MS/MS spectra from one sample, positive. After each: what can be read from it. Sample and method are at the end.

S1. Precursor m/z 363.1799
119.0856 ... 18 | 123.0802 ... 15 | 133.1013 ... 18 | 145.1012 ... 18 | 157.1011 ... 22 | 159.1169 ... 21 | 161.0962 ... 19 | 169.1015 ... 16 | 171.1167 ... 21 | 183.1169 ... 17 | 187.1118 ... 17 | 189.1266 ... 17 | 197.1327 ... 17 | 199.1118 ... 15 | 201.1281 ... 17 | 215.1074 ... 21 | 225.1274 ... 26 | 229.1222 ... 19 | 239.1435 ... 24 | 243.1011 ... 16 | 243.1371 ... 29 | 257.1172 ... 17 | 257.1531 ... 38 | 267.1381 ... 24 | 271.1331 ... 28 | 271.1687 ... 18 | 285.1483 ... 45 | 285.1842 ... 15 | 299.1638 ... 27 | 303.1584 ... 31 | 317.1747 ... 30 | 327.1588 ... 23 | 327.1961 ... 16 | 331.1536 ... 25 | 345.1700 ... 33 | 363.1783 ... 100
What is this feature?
C20H27O6+; most likely C20H26O6 as [M+H]+. No structure assigned. Estimated probability 0.89. RT = 523 s.
Fragment ions: m/z 119.0856 C9H11+; m/z 123.0802 C8H11O+; m/z 133.1013 C10H13+; m/z 145.1012 C11H13+; m/z 157.1011 C12H13+; m/z 159.1169 C12H15+; m/z 161.0962 C11H13O+; m/z 169.1015 C13H13+; m/z 171.1167 C13H15+; m/z 183.1169 C14H15+; m/z 187.1118 C13H15O+; m/z 189.1266 C13H17O+; m/z 197.1327 C15H17+; m/z 199.1118 C14H15O+; m/z 201.1281 C14H17O+; m/z 215.1074 C14H15O2+; m/z 225.1274 C16H17O+; m/z 229.1222 C15H17O2+; m/z 239.1435 C17H19O+; m/z 243.1011 C15H15O3+; m/z 243.1371 C16H19O2+; m/z 257.1172 C16H17O3+; m/z 257.1531 C17H21O2+; m/z 267.1381 C18H19O2+ (loss of C2H8O4); m/z 271.1331 C17H19O3+ (loss of C3H8O3); m/z 271.1687 C18H23O2+ (loss of C2H4O4); m/z 285.1483 C18H21O3+ (loss of C2H6O3); m/z 285.1842 C19H25O2+ (loss of CH2O4); m/z 299.1638 C19H23O3+ (loss of CH2O2 + H2O); m/z 303.1584 C18H23O4+ (loss of C2H4O2); m/z 317.1747 C19H25O4+ (loss of CH2O2); m/z 327.1588 C20H23O4+ (loss of 2 H2O); m/z 331.1536 C19H23O5+ (loss of CH4O); m/z 345.1700 C20H25O5+ (loss of H2O); m/z 363.1783 precursor

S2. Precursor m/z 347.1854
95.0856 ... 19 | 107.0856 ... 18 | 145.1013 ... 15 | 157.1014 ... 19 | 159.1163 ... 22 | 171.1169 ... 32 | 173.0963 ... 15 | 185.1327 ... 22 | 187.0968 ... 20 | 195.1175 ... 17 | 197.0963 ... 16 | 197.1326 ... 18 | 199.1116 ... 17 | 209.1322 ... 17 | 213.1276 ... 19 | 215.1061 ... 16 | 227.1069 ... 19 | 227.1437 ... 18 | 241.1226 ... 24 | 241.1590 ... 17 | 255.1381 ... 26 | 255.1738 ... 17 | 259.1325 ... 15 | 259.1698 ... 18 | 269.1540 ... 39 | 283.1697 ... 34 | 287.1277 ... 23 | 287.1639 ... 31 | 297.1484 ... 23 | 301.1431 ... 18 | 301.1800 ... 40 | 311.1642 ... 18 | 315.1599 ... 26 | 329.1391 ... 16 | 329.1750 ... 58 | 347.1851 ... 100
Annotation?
Composition C20H27O5+; not identified further. Estimated probability 0.99. RT = 511 s.
Fragment ions: m/z 95.0856 C7H11+; m/z 107.0856 C8H11+; m/z 145.1013 C11H13+; m/z 157.1014 C12H13+; m/z 159.1163 C12H15+; m/z 171.1169 C13H15+; m/z 173.0963 C12H13O+; m/z 185.1327 C14H17+; m/z 187.0968 C9H15O4+; m/z 195.1175 C15H15+; m/z 197.0963 C14H13O+; m/z 197.1326 C15H17+; m/z 199.1116 C14H15O+; m/z 209.1322 C16H17+; m/z 213.1276 C15H17O+; m/z 215.1061 C14H15O2+; m/z 227.1069 C15H15O2+; m/z 227.1437 C16H19O+; m/z 241.1226 C16H17O2+; m/z 241.1590 C17H21O+; m/z 255.1381 C17H19O2+ (loss of C3H8O3); m/z 255.1738 C18H23O+ (loss of C2H4O4); m/z 259.1325 C16H19O3+ (loss of C4H8O2); m/z 259.1698 C17H23O2+ (loss of C3H4O3); m/z 269.1540 C18H21O2+ (loss of C2H6O3); m/z 283.1697 C19H23O2+ (loss of CH2O2 + H2O); m/z 287.1277 C17H19O4+ (loss of C3H8O); m/z 287.1639 C18H23O3+ (loss of C2H4O2); m/z 297.1484 C19H21O3+ (loss of CH6O2); m/z 301.1431 C18H21O4+ (loss of C2H6O); m/z 301.1800 C19H25O3+ (loss of CH2O2); m/z 311.1642 C20H23O3+ (loss of 2 H2O); m/z 315.1599 C19H23O4+ (loss of CH4O); m/z 329.1750 C20H25O4+ (loss of H2O); m/z 347.1851 precursor

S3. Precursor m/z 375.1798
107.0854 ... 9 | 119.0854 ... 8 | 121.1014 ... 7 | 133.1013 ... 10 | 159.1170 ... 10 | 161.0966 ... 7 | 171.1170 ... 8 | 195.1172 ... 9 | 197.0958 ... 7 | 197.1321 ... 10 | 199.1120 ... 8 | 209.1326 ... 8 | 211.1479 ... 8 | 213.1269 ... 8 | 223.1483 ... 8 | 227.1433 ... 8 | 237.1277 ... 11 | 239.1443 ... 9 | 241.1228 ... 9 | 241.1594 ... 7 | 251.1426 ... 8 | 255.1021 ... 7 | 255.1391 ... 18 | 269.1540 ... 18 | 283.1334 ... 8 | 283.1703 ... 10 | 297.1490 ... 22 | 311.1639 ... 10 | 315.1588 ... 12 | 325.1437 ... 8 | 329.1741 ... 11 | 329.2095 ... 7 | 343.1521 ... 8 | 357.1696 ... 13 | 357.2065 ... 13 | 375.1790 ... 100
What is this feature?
Composition C21H27O6+; not identified further. Estimated probability 1.00. RT = 523 s.
Fragment ions: m/z 107.0854 C8H11+; m/z 119.0854 C9H11+; m/z 121.1014 C9H13+; m/z 133.1013 C10H13+; m/z 159.1170 C12H15+; m/z 161.0966 C11H13O+; m/z 171.1170 C13H15+; m/z 195.1172 C15H15+; m/z 197.0958 C14H13O+; m/z 197.1321 C15H17+; m/z 199.1120 C14H15O+; m/z 209.1326 C16H17+; m/z 211.1479 C16H19+; m/z 213.1269 C15H17O+; m/z 223.1483 C17H19+; m/z 227.1433 C16H19O+; m/z 237.1277 C17H17O+; m/z 241.1228 C16H17O2+; m/z 241.1594 C17H21O+; m/z 251.1426 C18H19O+; m/z 255.1021 C16H15O3+; m/z 269.1540 C18H21O2+; m/z 283.1334 C18H19O3+ (loss of C3H8O3); m/z 283.1703 C19H23O2+ (loss of C2H4O4); m/z 297.1490 C19H21O3+ (loss of C2H6O3); m/z 311.1639 C20H23O3+ (loss of CH2O2 + H2O); m/z 315.1588 C19H23O4+ (loss of C2H4O2); m/z 325.1437 C20H21O4+ (loss of CH6O2); m/z 329.1741 C20H25O4+ (loss of CH2O2); m/z 357.1696 C21H25O5+ (loss of H2O); m/z 375.1790 precursor

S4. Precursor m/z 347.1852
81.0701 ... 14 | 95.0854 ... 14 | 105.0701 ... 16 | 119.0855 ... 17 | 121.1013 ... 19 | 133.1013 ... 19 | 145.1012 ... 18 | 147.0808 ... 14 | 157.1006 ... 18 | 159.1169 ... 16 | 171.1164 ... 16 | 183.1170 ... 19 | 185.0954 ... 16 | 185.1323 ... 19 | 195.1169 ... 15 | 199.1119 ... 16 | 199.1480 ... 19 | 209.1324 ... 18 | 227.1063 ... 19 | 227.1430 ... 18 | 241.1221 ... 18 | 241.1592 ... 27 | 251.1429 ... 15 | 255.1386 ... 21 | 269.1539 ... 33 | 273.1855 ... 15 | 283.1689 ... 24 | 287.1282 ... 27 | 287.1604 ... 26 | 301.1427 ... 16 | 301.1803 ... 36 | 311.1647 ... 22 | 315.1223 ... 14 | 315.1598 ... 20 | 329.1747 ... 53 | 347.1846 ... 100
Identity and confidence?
Composition C20H27O5+; not identified further. Estimated probability 1.00. RT = 534 s.
Fragment ions: m/z 81.0701 C6H9+; m/z 95.0854 C7H11+; m/z 105.0701 C8H9+; m/z 119.0855 C9H11+; m/z 121.1013 C9H13+; m/z 133.1013 C10H13+; m/z 145.1012 C11H13+; m/z 147.0808 C10H11O+; m/z 157.1006 C12H13+; m/z 159.1169 C12H15+; m/z 171.1164 C13H15+; m/z 183.1170 C14H15+; m/z 185.0954 C13H13O+; m/z 185.1323 C14H17+; m/z 195.1169 C15H15+; m/z 199.1119 C14H15O+; m/z 199.1480 C15H19+; m/z 209.1324 C16H17+; m/z 227.1063 C15H15O2+; m/z 227.1430 C16H19O+; m/z 241.1221 C16H17O2+; m/z 241.1592 C17H21O+; m/z 251.1429 C18H19O+ (loss of C2H8O4); m/z 255.1386 C17H19O2+ (loss of C3H8O3); m/z 269.1539 C18H21O2+ (loss of C2H6O3); m/z 273.1855 C18H25O2+ (loss of C2H2O3); m/z 283.1689 C19H23O2+ (loss of CH2O2 + H2O); m/z 287.1282 C17H19O4+ (loss of C3H8O); m/z 301.1427 C18H21O4+ (loss of C2H6O); m/z 301.1803 C19H25O3+ (loss of CH2O2); m/z 311.1647 C20H23O3+ (loss of 2 H2O); m/z 315.1598 C19H23O4+ (loss of CH4O); m/z 329.1747 C20H25O4+ (loss of H2O); m/z 347.1846 precursor

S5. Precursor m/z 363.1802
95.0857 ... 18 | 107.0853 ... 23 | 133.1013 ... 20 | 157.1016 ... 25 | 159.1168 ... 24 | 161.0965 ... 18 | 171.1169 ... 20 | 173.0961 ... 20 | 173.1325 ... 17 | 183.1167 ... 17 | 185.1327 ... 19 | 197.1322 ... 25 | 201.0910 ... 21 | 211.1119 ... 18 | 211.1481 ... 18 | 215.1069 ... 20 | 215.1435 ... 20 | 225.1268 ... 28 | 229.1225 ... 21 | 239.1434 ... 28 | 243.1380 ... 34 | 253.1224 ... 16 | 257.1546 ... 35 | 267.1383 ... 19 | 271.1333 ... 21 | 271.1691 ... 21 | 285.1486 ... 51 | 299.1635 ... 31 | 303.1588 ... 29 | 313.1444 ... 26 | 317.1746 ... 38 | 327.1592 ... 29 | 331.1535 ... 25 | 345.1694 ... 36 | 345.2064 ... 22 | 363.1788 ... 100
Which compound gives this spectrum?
C20H27O6+; most likely C20H26O6 as [M+H]+. No structure assigned. Estimated probability 0.88. RT = 511 s.
Fragment ions: m/z 95.0857 C7H11+; m/z 107.0853 C8H11+; m/z 133.1013 C10H13+; m/z 157.1016 C12H13+; m/z 159.1168 C12H15+; m/z 161.0965 C11H13O+; m/z 171.1169 C13H15+; m/z 173.0961 C12H13O+; m/z 173.1325 C13H17+; m/z 183.1167 C14H15+; m/z 185.1327 C14H17+; m/z 197.1322 C15H17+; m/z 201.0910 C13H13O2+; m/z 211.1119 C15H15O+; m/z 211.1481 C16H19+; m/z 215.1069 C14H15O2+; m/z 215.1435 C15H19O+; m/z 225.1268 C16H17O+; m/z 229.1225 C15H17O2+; m/z 239.1434 C17H19O+; m/z 243.1380 C16H19O2+; m/z 253.1224 C17H17O2+; m/z 257.1546 C17H21O2+; m/z 267.1383 C18H19O2+ (loss of C2H8O4); m/z 271.1333 C17H19O3+ (loss of C3H8O3); m/z 271.1691 C18H23O2+ (loss of C2H4O4); m/z 285.1486 C18H21O3+ (loss of C2H6O3); m/z 299.1635 C19H23O3+ (loss of CH2O2 + H2O); m/z 303.1588 C18H23O4+ (loss of C2H4O2); m/z 313.1444 C19H21O4+ (loss of CH6O2); m/z 317.1746 C19H25O4+ (loss of CH2O2); m/z 327.1592 C20H23O4+ (loss of 2 H2O); m/z 331.1535 C19H23O5+ (loss of CH4O); m/z 345.1694 C20H25O5+ (loss of H2O); m/z 363.1788 precursor

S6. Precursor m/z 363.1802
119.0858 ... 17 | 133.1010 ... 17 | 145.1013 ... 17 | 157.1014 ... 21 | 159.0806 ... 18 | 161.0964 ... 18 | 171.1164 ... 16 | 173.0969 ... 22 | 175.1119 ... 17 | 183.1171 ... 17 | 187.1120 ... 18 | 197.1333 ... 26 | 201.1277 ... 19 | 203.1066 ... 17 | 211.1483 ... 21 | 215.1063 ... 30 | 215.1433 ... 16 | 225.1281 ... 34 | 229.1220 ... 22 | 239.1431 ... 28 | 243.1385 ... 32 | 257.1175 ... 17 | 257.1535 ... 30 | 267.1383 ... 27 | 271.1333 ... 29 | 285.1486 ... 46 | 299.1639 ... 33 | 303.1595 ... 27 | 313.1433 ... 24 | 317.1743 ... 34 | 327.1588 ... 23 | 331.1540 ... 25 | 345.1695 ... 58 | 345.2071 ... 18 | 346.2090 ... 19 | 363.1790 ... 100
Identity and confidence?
C20H27O6+; most likely C20H26O6 as [M+H]+. No structure assigned. Estimated probability 0.70. RT = 505 s.
Fragment ions: m/z 119.0858 C9H11+; m/z 133.1010 C10H13+; m/z 145.1013 C11H13+; m/z 157.1014 C12H13+; m/z 159.0806 C11H11O+; m/z 161.0964 C11H13O+; m/z 171.1164 C13H15+; m/z 173.0969 C12H13O+; m/z 175.1119 C12H15O+; m/z 183.1171 C14H15+; m/z 187.1120 C13H15O+; m/z 197.1333 C15H17+; m/z 201.1277 C14H17O+; m/z 203.1066 C13H15O2+; m/z 211.1483 C16H19+; m/z 215.1063 C14H15O2+; m/z 215.1433 C15H19O+; m/z 225.1281 C16H17O+; m/z 229.1220 C15H17O2+; m/z 239.1431 C17H19O+; m/z 243.1385 C16H19O2+; m/z 257.1175 C16H17O3+; m/z 257.1535 C17H21O2+; m/z 267.1383 C18H19O2+ (loss of C2H8O4); m/z 271.1333 C17H19O3+ (loss of C3H8O3); m/z 285.1486 C18H21O3+ (loss of C2H6O3); m/z 299.1639 C19H23O3+ (loss of CH2O2 + H2O); m/z 303.1595 C18H23O4+ (loss of C2H4O2); m/z 313.1433 C19H21O4+ (loss of CH6O2); m/z 317.1743 C19H25O4+ (loss of CH2O2); m/z 327.1588 C20H23O4+ (loss of 2 H2O); m/z 331.1540 C19H23O5+ (loss of CH4O); m/z 345.1695 C20H25O5+ (loss of H2O); m/z 363.1790 precursor

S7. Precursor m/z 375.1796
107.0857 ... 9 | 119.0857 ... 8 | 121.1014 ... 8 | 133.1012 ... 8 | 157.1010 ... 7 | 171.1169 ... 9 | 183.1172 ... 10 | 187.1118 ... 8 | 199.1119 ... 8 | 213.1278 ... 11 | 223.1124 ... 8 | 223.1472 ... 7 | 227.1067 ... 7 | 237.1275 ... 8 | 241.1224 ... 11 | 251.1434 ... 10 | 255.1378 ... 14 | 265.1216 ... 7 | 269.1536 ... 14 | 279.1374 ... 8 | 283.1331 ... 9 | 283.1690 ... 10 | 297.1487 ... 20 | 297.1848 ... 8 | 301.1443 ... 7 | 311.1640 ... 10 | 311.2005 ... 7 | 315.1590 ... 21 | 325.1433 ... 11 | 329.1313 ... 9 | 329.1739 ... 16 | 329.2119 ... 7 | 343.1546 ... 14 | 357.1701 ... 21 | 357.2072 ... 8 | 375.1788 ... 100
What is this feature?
Composition C21H27O6+; not identified further. Estimated probability 1.00. RT = 510 s.
Fragment ions: m/z 107.0857 C8H11+; m/z 119.0857 C9H11+; m/z 121.1014 C9H13+; m/z 133.1012 C10H13+; m/z 157.1010 C12H13+; m/z 171.1169 C13H15+; m/z 183.1172 C14H15+; m/z 187.1118 C13H15O+; m/z 199.1119 C14H15O+; m/z 213.1278 C15H17O+; m/z 223.1124 C16H15O+; m/z 227.1067 C15H15O2+; m/z 237.1275 C17H17O+; m/z 241.1224 C16H17O2+; m/z 251.1434 C18H19O+; m/z 255.1378 C17H19O2+; m/z 265.1216 C18H17O2+; m/z 269.1536 C18H21O2+; m/z 279.1374 C19H19O2+ (loss of C2H8O4); m/z 283.1331 C18H19O3+ (loss of C3H8O3); m/z 283.1690 C19H23O2+ (loss of C2H4O4); m/z 297.1487 C19H21O3+ (loss of C2H6O3); m/z 297.1848 C20H25O2+ (loss of CH2O4); m/z 301.1443 C18H21O4+ (loss of C3H6O2); m/z 311.1640 C20H23O3+ (loss of CH2O2 + H2O); m/z 315.1590 C19H23O4+ (loss of C2H4O2); m/z 325.1433 C20H21O4+ (loss of CH6O2); m/z 329.1739 C20H25O4+ (loss of CH2O2); m/z 343.1546 C20H23O5+ (loss of CH4O); m/z 357.1701 C21H25O5+ (loss of H2O); m/z 375.1788 precursor

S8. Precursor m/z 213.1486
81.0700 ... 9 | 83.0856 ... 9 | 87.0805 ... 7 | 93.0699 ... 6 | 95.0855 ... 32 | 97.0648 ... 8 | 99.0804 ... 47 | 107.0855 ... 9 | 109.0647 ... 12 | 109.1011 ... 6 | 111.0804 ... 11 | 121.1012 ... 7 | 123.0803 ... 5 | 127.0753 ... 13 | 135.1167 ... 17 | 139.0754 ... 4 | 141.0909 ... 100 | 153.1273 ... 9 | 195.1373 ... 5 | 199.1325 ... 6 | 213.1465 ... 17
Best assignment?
Composition C12H21O3+; not identified further. Estimated probability 1.00. RT = 517 s.
Fragment ions: m/z 81.0700 C6H9+; m/z 83.0856 C6H11+; m/z 87.0805 C5H11O+; m/z 93.0699 C7H9+; m/z 95.0855 C7H11+; m/z 97.0648 C6H9O+; m/z 99.0804 C6H11O+; m/z 107.0855 C8H11+; m/z 109.0647 C7H9O+; m/z 109.1011 C8H13+; m/z 111.0804 C7H11O+; m/z 121.1012 C9H13+ (loss of C3H8O3); m/z 123.0803 C8H11O+ (loss of C4H10O2); m/z 127.0753 C7H11O2+ (loss of C5H10O); m/z 135.1167 C10H15+ (loss of C2H6O3); m/z 139.0754 C8H11O2+ (loss of C4H10O); m/z 141.0909 C8H13O2+ (loss of C4H8O); m/z 153.1273 C10H17O+ (loss of C2H4O2); m/z 195.1373 C12H19O2+ (loss of H2O); m/z 199.1325 C11H19O3+ (loss of CH2); m/z 213.1465 precursor

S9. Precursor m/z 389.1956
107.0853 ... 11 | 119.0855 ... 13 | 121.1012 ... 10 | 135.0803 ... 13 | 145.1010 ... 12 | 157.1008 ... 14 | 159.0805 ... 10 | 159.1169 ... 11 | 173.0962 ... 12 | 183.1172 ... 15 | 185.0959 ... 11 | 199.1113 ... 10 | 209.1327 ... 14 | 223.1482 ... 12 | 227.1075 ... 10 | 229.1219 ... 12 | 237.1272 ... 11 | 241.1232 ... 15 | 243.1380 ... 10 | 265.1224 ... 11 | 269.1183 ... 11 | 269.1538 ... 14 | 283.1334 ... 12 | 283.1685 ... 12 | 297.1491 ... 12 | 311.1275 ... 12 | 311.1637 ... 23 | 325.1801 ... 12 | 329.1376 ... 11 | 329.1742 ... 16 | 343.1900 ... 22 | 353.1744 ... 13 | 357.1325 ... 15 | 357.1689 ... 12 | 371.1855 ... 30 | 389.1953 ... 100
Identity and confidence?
Composition C22H29O6+; not identified further. Estimated probability 1.00. RT = 504 s.
Fragment ions: m/z 107.0853 C8H11+; m/z 119.0855 C9H11+; m/z 121.1012 C9H13+; m/z 135.0803 C9H11O+; m/z 145.1010 C11H13+; m/z 157.1008 C12H13+; m/z 159.0805 C11H11O+; m/z 159.1169 C12H15+; m/z 173.0962 C12H13O+; m/z 183.1172 C14H15+; m/z 185.0959 C13H13O+; m/z 199.1113 C14H15O+; m/z 209.1327 C16H17+; m/z 223.1482 C17H19+; m/z 227.1075 C15H15O2+; m/z 229.1219 C15H17O2+; m/z 237.1272 C17H17O+; m/z 241.1232 C16H17O2+; m/z 243.1380 C16H19O2+; m/z 269.1183 C17H17O3+; m/z 269.1538 C18H21O2+; m/z 283.1334 C18H19O3+; m/z 283.1685 C19H23O2+; m/z 297.1491 C19H21O3+ (loss of C3H8O3); m/z 311.1275 C19H19O4+ (loss of C3H10O2); m/z 311.1637 C20H23O3+ (loss of C2H6O3); m/z 325.1801 C21H25O3+ (loss of CH2O2 + H2O); m/z 329.1376 C19H21O5+ (loss of C3H8O); m/z 329.1742 C20H25O4+ (loss of C2H4O2); m/z 343.1900 C21H27O4+ (loss of CH2O2); m/z 353.1744 C22H25O4+ (loss of 2 H2O); m/z 357.1689 C21H25O5+ (loss of CH4O); m/z 371.1855 C22H27O5+ (loss of H2O); m/z 389.1953 precursor

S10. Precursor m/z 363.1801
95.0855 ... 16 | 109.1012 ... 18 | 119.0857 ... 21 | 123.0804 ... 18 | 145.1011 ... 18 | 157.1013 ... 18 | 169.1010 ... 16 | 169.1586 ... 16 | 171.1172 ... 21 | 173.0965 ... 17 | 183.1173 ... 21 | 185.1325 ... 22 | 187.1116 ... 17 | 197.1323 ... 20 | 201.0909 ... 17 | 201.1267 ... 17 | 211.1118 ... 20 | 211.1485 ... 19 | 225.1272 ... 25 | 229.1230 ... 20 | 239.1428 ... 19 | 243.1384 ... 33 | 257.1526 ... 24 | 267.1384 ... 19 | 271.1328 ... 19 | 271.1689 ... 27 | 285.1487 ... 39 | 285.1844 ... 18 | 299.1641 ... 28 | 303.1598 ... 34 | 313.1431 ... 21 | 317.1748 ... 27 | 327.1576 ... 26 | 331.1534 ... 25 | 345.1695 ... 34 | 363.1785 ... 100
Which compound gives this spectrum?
C20H27O6+; most likely C20H26O6 as [M+H]+. No structure assigned. Estimated probability 0.88. RT = 529 s.
Fragment ions: m/z 95.0855 C7H11+; m/z 109.1012 C8H13+; m/z 119.0857 C9H11+; m/z 123.0804 C8H11O+; m/z 145.1011 C11H13+; m/z 157.1013 C12H13+; m/z 169.1010 C13H13+; m/z 169.1586 C11H21O+; m/z 171.1172 C13H15+; m/z 173.0965 C12H13O+; m/z 183.1173 C14H15+; m/z 185.1325 C14H17+; m/z 187.1116 C13H15O+; m/z 197.1323 C15H17+; m/z 201.0909 C13H13O2+; m/z 201.1267 C14H17O+; m/z 211.1118 C15H15O+; m/z 211.1485 C16H19+; m/z 225.1272 C16H17O+; m/z 229.1230 C15H17O2+; m/z 239.1428 C17H19O+; m/z 243.1384 C16H19O2+; m/z 267.1384 C18H19O2+ (loss of C2H8O4); m/z 271.1328 C17H19O3+ (loss of C3H8O3); m/z 271.1689 C18H23O2+ (loss of C2H4O4); m/z 285.1487 C18H21O3+ (loss of C2H6O3); m/z 285.1844 C19H25O2+ (loss of CH2O4); m/z 299.1641 C19H23O3+ (loss of CH2O2 + H2O); m/z 303.1598 C18H23O4+ (loss of C2H4O2); m/z 313.1431 C19H21O4+ (loss of CH6O2); m/z 317.1748 C19H25O4+ (loss of CH2O2); m/z 331.1534 C19H23O5+ (loss of CH4O); m/z 345.1695 C20H25O5+ (loss of H2O); m/z 363.1785 precursor

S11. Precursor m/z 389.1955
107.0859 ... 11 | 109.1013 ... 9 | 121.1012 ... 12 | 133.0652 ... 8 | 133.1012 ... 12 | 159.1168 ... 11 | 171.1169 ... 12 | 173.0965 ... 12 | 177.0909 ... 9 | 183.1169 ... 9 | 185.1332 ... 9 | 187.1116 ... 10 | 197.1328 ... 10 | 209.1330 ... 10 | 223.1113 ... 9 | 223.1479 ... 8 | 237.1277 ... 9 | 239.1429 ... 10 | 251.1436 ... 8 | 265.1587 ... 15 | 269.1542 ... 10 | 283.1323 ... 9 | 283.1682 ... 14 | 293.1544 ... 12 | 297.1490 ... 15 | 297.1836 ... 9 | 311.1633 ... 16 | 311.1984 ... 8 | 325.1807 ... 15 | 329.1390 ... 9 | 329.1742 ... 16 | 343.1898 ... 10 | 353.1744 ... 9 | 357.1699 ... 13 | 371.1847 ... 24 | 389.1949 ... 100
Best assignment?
Composition C22H29O6+; not identified further. Estimated probability 1.00. RT = 528 s.
Fragment ions: m/z 107.0859 C8H11+; m/z 109.1013 C8H13+; m/z 121.1012 C9H13+; m/z 133.0652 C9H9O+; m/z 133.1012 C10H13+; m/z 159.1168 C12H15+; m/z 171.1169 C13H15+; m/z 173.0965 C12H13O+; m/z 177.0909 C11H13O2+; m/z 183.1169 C14H15+; m/z 185.1332 C14H17+; m/z 187.1116 C13H15O+; m/z 197.1328 C15H17+; m/z 209.1330 C16H17+; m/z 223.1113 C16H15O+; m/z 223.1479 C17H19+; m/z 237.1277 C17H17O+; m/z 239.1429 C17H19O+; m/z 251.1436 C18H19O+; m/z 265.1587 C19H21O+; m/z 269.1542 C18H21O2+; m/z 283.1323 C18H19O3+; m/z 293.1544 C20H21O2+ (loss of C2H8O4); m/z 297.1490 C19H21O3+ (loss of C3H8O3); m/z 311.1633 C20H23O3+ (loss of C2H6O3); m/z 325.1807 C21H25O3+ (loss of CH2O2 + H2O); m/z 329.1390 C19H21O5+ (loss of C3H8O); m/z 329.1742 C20H25O4+ (loss of C2H4O2); m/z 343.1898 C21H27O4+ (loss of CH2O2); m/z 353.1744 C22H25O4+ (loss of 2 H2O); m/z 357.1699 C21H25O5+ (loss of CH4O); m/z 371.1847 C22H27O5+ (loss of H2O); m/z 389.1949 precursor

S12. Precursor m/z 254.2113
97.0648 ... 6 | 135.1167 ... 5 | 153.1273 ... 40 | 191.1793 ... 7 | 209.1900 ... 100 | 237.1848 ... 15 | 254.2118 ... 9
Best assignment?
Composition C15H28NO2+; not identified further. Estimated probability 0.99. RT = 522 s.
Fragment ions: m/z 97.0648 C6H9O+; m/z 135.1167 C10H15+; m/z 153.1273 C10H17O+; m/z 191.1793 C14H23+ (loss of CH5NO2); m/z 209.1900 C14H25O+ (loss of CH3NO); m/z 237.1848 C15H25O2+ (loss of NH3); m/z 254.2118 precursor

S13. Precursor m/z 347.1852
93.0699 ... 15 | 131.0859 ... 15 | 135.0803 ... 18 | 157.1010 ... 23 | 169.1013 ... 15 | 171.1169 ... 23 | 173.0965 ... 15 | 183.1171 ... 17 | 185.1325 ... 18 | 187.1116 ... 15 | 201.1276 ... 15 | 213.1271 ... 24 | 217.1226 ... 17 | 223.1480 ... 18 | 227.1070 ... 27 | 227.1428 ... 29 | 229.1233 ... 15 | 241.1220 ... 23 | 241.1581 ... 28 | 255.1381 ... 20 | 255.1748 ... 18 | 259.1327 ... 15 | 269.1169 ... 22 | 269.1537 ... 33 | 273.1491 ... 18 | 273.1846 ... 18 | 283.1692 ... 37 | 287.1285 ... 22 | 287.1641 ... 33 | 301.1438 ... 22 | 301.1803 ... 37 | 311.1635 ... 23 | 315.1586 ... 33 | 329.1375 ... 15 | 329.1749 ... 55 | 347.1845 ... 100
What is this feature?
Composition C20H27O5+; not identified further. Estimated probability 0.99. RT = 526 s.
Fragment ions: m/z 93.0699 C7H9+; m/z 131.0859 C10H11+; m/z 135.0803 C9H11O+; m/z 157.1010 C12H13+; m/z 169.1013 C13H13+; m/z 171.1169 C13H15+; m/z 173.0965 C12H13O+; m/z 183.1171 C14H15+; m/z 185.1325 C14H17+; m/z 187.1116 C13H15O+; m/z 201.1276 C14H17O+; m/z 213.1271 C15H17O+; m/z 217.1226 C14H17O2+; m/z 223.1480 C17H19+; m/z 227.1070 C15H15O2+; m/z 227.1428 C16H19O+; m/z 229.1233 C15H17O2+; m/z 241.1220 C16H17O2+; m/z 241.1581 C17H21O+; m/z 255.1381 C17H19O2+ (loss of C3H8O3); m/z 255.1748 C18H23O+ (loss of C2H4O4); m/z 259.1327 C16H19O3+ (loss of C4H8O2); m/z 269.1169 C17H17O3+ (loss of C3H10O2); m/z 269.1537 C18H21O2+ (loss of C2H6O3); m/z 273.1491 C17H21O3+ (loss of C3H6O2); m/z 273.1846 C18H25O2+ (loss of C2H2O3); m/z 283.1692 C19H23O2+ (loss of CH2O2 + H2O); m/z 287.1285 C17H19O4+ (loss of C3H8O); m/z 287.1641 C18H23O3+ (loss of C2H4O2); m/z 301.1438 C18H21O4+ (loss of C2H6O); m/z 301.1803 C19H25O3+ (loss of CH2O2); m/z 311.1635 C20H23O3+ (loss of 2 H2O); m/z 315.1586 C19H23O4+ (loss of CH4O); m/z 329.1749 C20H25O4+ (loss of H2O); m/z 347.1845 precursor

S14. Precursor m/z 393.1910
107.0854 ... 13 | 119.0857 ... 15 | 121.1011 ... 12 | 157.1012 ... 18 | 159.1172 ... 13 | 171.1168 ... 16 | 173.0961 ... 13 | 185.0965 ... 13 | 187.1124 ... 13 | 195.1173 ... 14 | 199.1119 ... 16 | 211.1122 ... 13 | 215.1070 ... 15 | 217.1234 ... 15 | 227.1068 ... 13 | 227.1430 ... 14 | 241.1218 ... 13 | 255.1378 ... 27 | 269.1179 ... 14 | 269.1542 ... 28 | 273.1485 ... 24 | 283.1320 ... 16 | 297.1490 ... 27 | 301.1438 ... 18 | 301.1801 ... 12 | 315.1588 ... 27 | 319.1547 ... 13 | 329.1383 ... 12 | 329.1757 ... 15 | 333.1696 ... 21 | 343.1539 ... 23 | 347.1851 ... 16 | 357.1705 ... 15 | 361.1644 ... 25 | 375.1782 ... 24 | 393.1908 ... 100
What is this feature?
C21H29O7+; most likely C21H28O7 as [M+H]+. No structure assigned. Estimated probability 0.87. RT = 520 s.
Fragment ions: m/z 107.0854 C8H11+; m/z 119.0857 C9H11+; m/z 121.1011 C9H13+; m/z 157.1012 C12H13+; m/z 159.1172 C12H15+; m/z 171.1168 C13H15+; m/z 173.0961 C12H13O+; m/z 185.0965 C13H13O+; m/z 187.1124 C13H15O+; m/z 195.1173 C15H15+; m/z 199.1119 C14H15O+; m/z 211.1122 C15H15O+; m/z 215.1070 C14H15O2+; m/z 227.1068 C15H15O2+; m/z 227.1430 C16H19O+; m/z 241.1218 C16H17O2+; m/z 255.1378 C17H19O2+; m/z 269.1542 C18H21O2+; m/z 273.1485 C17H21O3+; m/z 283.1320 C18H19O3+; m/z 297.1490 C19H21O3+ (loss of C2H8O4); m/z 301.1438 C18H21O4+ (loss of C3H8O3); m/z 301.1801 C19H25O3+ (loss of C2H4O4); m/z 315.1588 C19H23O4+ (loss of C2H6O3); m/z 319.1547 C18H23O5+ (loss of C3H6O2); m/z 329.1383 C19H21O5+ (loss of C2H8O2); m/z 329.1757 C20H25O4+ (loss of CH2O2 + H2O); m/z 333.1696 C19H25O5+ (loss of C2H4O2); m/z 343.1539 C20H23O5+ (loss of CH6O2); m/z 347.1851 C20H27O5+ (loss of CH2O2); m/z 357.1705 C21H25O5+ (loss of 2 H2O); m/z 361.1644 C20H25O6+ (loss of CH4O); m/z 393.1908 precursor

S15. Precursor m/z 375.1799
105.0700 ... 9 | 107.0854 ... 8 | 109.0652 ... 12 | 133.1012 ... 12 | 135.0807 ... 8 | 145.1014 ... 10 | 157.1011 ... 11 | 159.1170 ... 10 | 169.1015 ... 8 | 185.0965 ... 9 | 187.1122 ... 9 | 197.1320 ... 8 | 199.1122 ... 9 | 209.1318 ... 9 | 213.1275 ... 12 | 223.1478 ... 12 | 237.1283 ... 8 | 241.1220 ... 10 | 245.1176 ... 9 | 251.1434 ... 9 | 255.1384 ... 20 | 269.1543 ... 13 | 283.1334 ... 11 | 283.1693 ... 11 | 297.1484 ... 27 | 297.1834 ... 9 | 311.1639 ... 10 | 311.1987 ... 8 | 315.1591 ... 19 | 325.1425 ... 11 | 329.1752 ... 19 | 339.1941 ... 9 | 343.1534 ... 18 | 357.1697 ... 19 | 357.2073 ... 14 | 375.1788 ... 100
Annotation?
Composition C21H27O6+; not identified further. Estimated probability 1.00. RT = 529 s.
Fragment ions: m/z 105.0700 C8H9+; m/z 107.0854 C8H11+; m/z 109.0652 C7H9O+; m/z 133.1012 C10H13+; m/z 135.0807 C9H11O+; m/z 145.1014 C11H13+; m/z 157.1011 C12H13+; m/z 159.1170 C12H15+; m/z 169.1015 C13H13+; m/z 185.0965 C13H13O+; m/z 187.1122 C13H15O+; m/z 197.1320 C15H17+; m/z 199.1122 C14H15O+; m/z 209.1318 C16H17+; m/z 213.1275 C15H17O+; m/z 223.1478 C17H19+; m/z 237.1283 C17H17O+; m/z 241.1220 C16H17O2+; m/z 245.1176 C15H17O3+; m/z 251.1434 C18H19O+; m/z 255.1384 C17H19O2+; m/z 269.1543 C18H21O2+; m/z 283.1334 C18H19O3+ (loss of C3H8O3); m/z 283.1693 C19H23O2+ (loss of C2H4O4); m/z 297.1484 C19H21O3+ (loss of C2H6O3); m/z 311.1639 C20H23O3+ (loss of CH2O2 + H2O); m/z 315.1591 C19H23O4+ (loss of C2H4O2); m/z 329.1752 C20H25O4+ (loss of CH2O2); m/z 343.1534 C20H23O5+ (loss of CH4O); m/z 357.1697 C21H25O5+ (loss of H2O); m/z 375.1788 precursor

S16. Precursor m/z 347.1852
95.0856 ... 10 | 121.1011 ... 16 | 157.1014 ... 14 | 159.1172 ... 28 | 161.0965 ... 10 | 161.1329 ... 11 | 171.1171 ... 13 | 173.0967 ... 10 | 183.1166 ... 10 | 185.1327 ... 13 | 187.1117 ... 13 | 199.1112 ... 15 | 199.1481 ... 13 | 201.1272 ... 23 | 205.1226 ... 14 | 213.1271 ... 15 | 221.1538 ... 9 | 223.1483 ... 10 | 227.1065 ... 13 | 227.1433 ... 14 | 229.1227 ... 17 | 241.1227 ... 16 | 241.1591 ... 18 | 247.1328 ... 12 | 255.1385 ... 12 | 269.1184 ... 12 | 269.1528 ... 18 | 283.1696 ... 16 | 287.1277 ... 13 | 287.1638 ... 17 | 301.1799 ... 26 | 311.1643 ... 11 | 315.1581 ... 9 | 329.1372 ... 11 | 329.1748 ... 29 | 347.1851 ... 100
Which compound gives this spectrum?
Composition C20H27O5+; not identified further. Estimated probability 1.00. RT = 519 s.
Fragment ions: m/z 95.0856 C7H11+; m/z 121.1011 C9H13+; m/z 157.1014 C12H13+; m/z 159.1172 C12H15+; m/z 161.0965 C11H13O+; m/z 161.1329 C12H17+; m/z 171.1171 C13H15+; m/z 173.0967 C12H13O+; m/z 183.1166 C14H15+; m/z 185.1327 C14H17+; m/z 187.1117 C13H15O+; m/z 199.1112 C14H15O+; m/z 199.1481 C15H19+; m/z 201.1272 C14H17O+; m/z 205.1226 C13H17O2+; m/z 213.1271 C15H17O+; m/z 221.1538 C14H21O2+; m/z 223.1483 C17H19+; m/z 227.1065 C15H15O2+; m/z 227.1433 C16H19O+; m/z 229.1227 C15H17O2+; m/z 241.1227 C16H17O2+; m/z 241.1591 C17H21O+; m/z 247.1328 C15H19O3+; m/z 255.1385 C17H19O2+ (loss of C3H8O3); m/z 269.1528 C18H21O2+ (loss of C2H6O3); m/z 283.1696 C19H23O2+ (loss of CH2O2 + H2O); m/z 287.1277 C17H19O4+ (loss of C3H8O); m/z 287.1638 C18H23O3+ (loss of C2H4O2); m/z 301.1799 C19H25O3+ (loss of CH2O2); m/z 311.1643 C20H23O3+ (loss of 2 H2O); m/z 329.1748 C20H25O4+ (loss of H2O); m/z 347.1851 precursor

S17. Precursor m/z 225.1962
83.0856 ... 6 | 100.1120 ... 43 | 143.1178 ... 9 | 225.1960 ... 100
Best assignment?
Best structure, with high confidence: Dicyclohexylurea, O=C(NC1CCCCC1)NC1CCCCC1 (C13H24N2O, [M+H]+). Estimated probability 0.98. RT = 512 s.
Possible structures for C13H24N2O [M+H]+ (probability): 0.98 Dicyclohexylurea, O=C(NC1CCCCC1)NC1CCCCC1; 0.02 other
Fragment ions: m/z 83.0856 C6H11+ (*C1CCCCC1); m/z 100.1120 C6H14N+ (*NC1CCCCC1); m/z 143.1178 C7H15N2O+ (*NC(=O)NC1CCCCC1); m/z 225.1960 precursor

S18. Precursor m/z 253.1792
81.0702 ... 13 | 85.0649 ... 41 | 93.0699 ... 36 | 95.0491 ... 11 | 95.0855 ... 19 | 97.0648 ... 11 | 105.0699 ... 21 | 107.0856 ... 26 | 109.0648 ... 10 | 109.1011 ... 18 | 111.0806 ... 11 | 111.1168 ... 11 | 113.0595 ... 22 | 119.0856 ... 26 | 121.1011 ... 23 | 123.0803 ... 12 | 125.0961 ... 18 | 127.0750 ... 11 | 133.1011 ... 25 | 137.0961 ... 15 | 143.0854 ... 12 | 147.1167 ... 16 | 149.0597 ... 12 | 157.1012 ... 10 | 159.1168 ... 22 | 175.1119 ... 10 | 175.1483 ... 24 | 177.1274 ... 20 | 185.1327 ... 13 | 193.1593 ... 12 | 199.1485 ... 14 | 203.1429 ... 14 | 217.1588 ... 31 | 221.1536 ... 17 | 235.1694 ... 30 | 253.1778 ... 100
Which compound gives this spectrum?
Formula only (level 4): C15H24O3, [M+H]+. RT = 530 s.
Fragment ions: m/z 81.0702 C6H9+; m/z 85.0649 C5H9O+; m/z 93.0699 C7H9+; m/z 95.0491 C6H7O+; m/z 95.0855 C7H11+; m/z 97.0648 C6H9O+; m/z 105.0699 C8H9+; m/z 107.0856 C8H11+; m/z 109.0648 C7H9O+; m/z 109.1011 C8H13+; m/z 111.0806 C7H11O+; m/z 111.1168 C8H15+; m/z 113.0595 C6H9O2+; m/z 119.0856 C9H11+; m/z 121.1011 C9H13+; m/z 123.0803 C8H11O+; m/z 125.0961 C8H13O+; m/z 127.0750 C7H11O2+; m/z 133.1011 C10H13+; m/z 137.0961 C9H13O+; m/z 147.1167 C11H15+; m/z 157.1012 C12H13+ (loss of C3H12O3); m/z 159.1168 C12H15+ (loss of C3H10O3); m/z 175.1119 C12H15O+ (loss of C3H10O2); m/z 175.1483 C13H19+ (loss of C2H6O3); m/z 177.1274 C12H17O+ (loss of C3H8O2); m/z 185.1327 C14H17+ (loss of CH8O3); m/z 193.1593 C13H21O+ (loss of C2H4O2); m/z 199.1485 C15H19+ (loss of 3 H2O); m/z 203.1429 C14H19O+ (loss of CH6O2); m/z 217.1588 C15H21O+ (loss of 2 H2O); m/z 221.1536 C14H21O2+ (loss of CH4O); m/z 235.1694 C15H23O2+ (loss of H2O); m/z 253.1778 precursor

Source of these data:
Source given for the study: environmental samples
Mass spectrometer: Q Exactive
Sample: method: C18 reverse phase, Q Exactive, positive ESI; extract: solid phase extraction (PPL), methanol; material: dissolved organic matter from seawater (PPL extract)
Dataset: Lab ETNP 2017 and 2018
